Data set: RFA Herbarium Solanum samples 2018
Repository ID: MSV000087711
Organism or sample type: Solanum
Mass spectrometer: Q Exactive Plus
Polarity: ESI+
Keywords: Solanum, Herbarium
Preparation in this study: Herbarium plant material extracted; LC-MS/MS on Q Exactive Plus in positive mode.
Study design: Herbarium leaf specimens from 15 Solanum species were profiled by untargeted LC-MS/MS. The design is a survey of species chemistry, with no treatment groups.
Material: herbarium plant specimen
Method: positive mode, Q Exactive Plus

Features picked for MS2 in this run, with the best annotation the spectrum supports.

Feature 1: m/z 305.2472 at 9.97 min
m/z=305.2470 ab=1.000 assignment=precursor, m/z=287.2365 ab=0.383 assignment=C20H31O+ (loss of H2O), m/z=201.1636 ab=0.399 assignment=C15H21+, m/z=149.1325 ab=0.232 assignment=C11H17+, m/z=147.1166 ab=0.225 assignment=C11H15+, m/z=143.1066 ab=0.207 assignment=C8H15O2+, m/z=121.1012 ab=0.231 assignment=C9H13+, m/z=107.0857 ab=0.207 assignment=C8H11+, m/z=81.0702 ab=0.304 assignment=C6H9+, m/z=71.0497 ab=0.205 assignment=C4H7O+
Annotation: Ion formula C20H33O2+; adduct and structure open.

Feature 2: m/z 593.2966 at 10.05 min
m/z=593.2961 ab=0.902 assignment=precursor, m/z=438.2018 ab=0.756 assignment=C24H28N3O5+, m/z=421.1744 ab=0.431 assignment=C24H25N2O5+, m/z=329.1491 ab=0.187 assignment=C18H21N2O4+, m/z=246.1118 ab=0.263 assignment=C14H16NO3+, m/z=200.1065 ab=0.310 assignment=C13H14NO+, m/z=128.1070 ab=0.436 assignment=C7H14NO+, m/z=120.0808 ab=1.000 assignment=C8H10N+, m/z=110.0601 ab=0.240 assignment=C6H8NO+, m/z=86.0968 ab=0.228 assignment=C5H12N+
Annotation: Ion C32H41N4O7+, likely [M+H]+ of C32H40N4O7; structure open. Class: Carboxylic acids and derivatives.

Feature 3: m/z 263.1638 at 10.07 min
m/z=263.1636 ab=1.000 assignment=precursor, m/z=245.1519 ab=0.292, m/z=189.1259 ab=0.156, m/z=171.1169 ab=0.167 assignment=C13H15+ (loss of C3H8O3), m/z=147.0802 ab=0.313 assignment=C10H11O+, m/z=135.0802 ab=0.307 assignment=C9H11O+, m/z=119.0854 ab=0.151 assignment=C9H11+, m/z=109.0649 ab=0.208 assignment=C7H9O+, m/z=81.0705 ab=0.163 assignment=C6H9+, m/z=57.0340 ab=0.202 assignment=C3H5O+
Annotation: Ion formula C16H23O3+; adduct and structure open.

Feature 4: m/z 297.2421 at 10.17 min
m/z=297.2418 ab=0.469 assignment=precursor, m/z=279.2313 ab=1.000 assignment=C18H31O2+ (loss of H2O), m/z=261.2206 ab=0.230 assignment=C18H29O+ (loss of 2 H2O), m/z=137.1326 ab=0.069 assignment=C10H17+, m/z=123.1168 ab=0.099 assignment=C9H15+, m/z=121.1012 ab=0.073 assignment=C9H13+, m/z=109.1013 ab=0.160 assignment=C8H13+, m/z=95.0858 ab=0.204 assignment=C7H11+, m/z=81.0702 ab=0.180 assignment=C6H9+, m/z=67.0547 ab=0.081 assignment=C5H7+
Annotation: Ion formula C18H33O3+; adduct and structure open.

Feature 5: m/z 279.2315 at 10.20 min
m/z=279.2315 ab=1.000 assignment=precursor, m/z=261.2206 ab=0.153 assignment=C18H29O+ (loss of H2O), m/z=243.2110 ab=0.075 assignment=C18H27+ (loss of 2 H2O), m/z=149.0231 ab=0.175, m/z=135.1166 ab=0.057 assignment=C10H15+, m/z=123.1168 ab=0.100 assignment=C9H15+, m/z=109.1013 ab=0.115 assignment=C8H13+, m/z=95.0857 ab=0.176 assignment=C7H11+, m/z=81.0703 ab=0.131 assignment=C6H9+, m/z=67.0547 ab=0.080 assignment=C5H7+
Annotation: Ion formula C18H31O2+; adduct and structure open. Class: Fatty Acyls. Possibly an in-source product of 4.

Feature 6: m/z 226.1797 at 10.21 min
m/z=226.1796 ab=1.000 assignment=precursor, m/z=198.1849 ab=0.094 assignment=C12H24NO+ (loss of CO), m/z=181.1582 ab=0.086 assignment=C12H21O+ (loss of CH3NO), m/z=180.1743 ab=0.341 assignment=C12H22N+ (loss of CH2O2), m/z=173.1321 ab=0.048 assignment=C13H17+ (loss of 2 H2O + NH3), m/z=163.1478 ab=0.171 assignment=C12H19+ (loss of CH5NO2), m/z=107.0857 ab=0.050 assignment=C8H11+, m/z=95.0858 ab=0.060 assignment=C7H11+, m/z=83.0858 ab=0.072 assignment=C6H11+, m/z=81.0702 ab=0.067 assignment=C6H9+
Annotation: Ion formula C13H24NO2+; adduct and structure open.

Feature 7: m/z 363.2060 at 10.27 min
m/z=363.2072 ab=1.000 assignment=precursor, m/z=234.1502 ab=0.020, m/z=188.0701 ab=0.347 assignment=C11H10NO2+, m/z=176.1430 ab=0.705 assignment=C12H18N+, m/z=170.9558 ab=0.026, m/z=146.0597 ab=0.104 assignment=C9H8NO+, m/z=124.9055 ab=0.020, m/z=97.0025 ab=0.036 assignment=C3HN2O2+
Annotation: Ion C23H27N2O2+, likely [M+H]+ of C23H26N2O2; structure open.

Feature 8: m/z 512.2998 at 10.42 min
m/z=512.2999 ab=1.000 assignment=precursor, m/z=494.2891 ab=0.265 assignment=C30H40NO5+ (loss of H2O), m/z=450.3016 ab=0.030, m/z=438.2627 ab=0.018 assignment=C27H36NO4+ (loss of C3H6O2), m/z=420.2524 ab=0.242 assignment=C27H34NO3+ (loss of C3H8O3)
Annotation: The ion is best explained as C30H42NO6+.
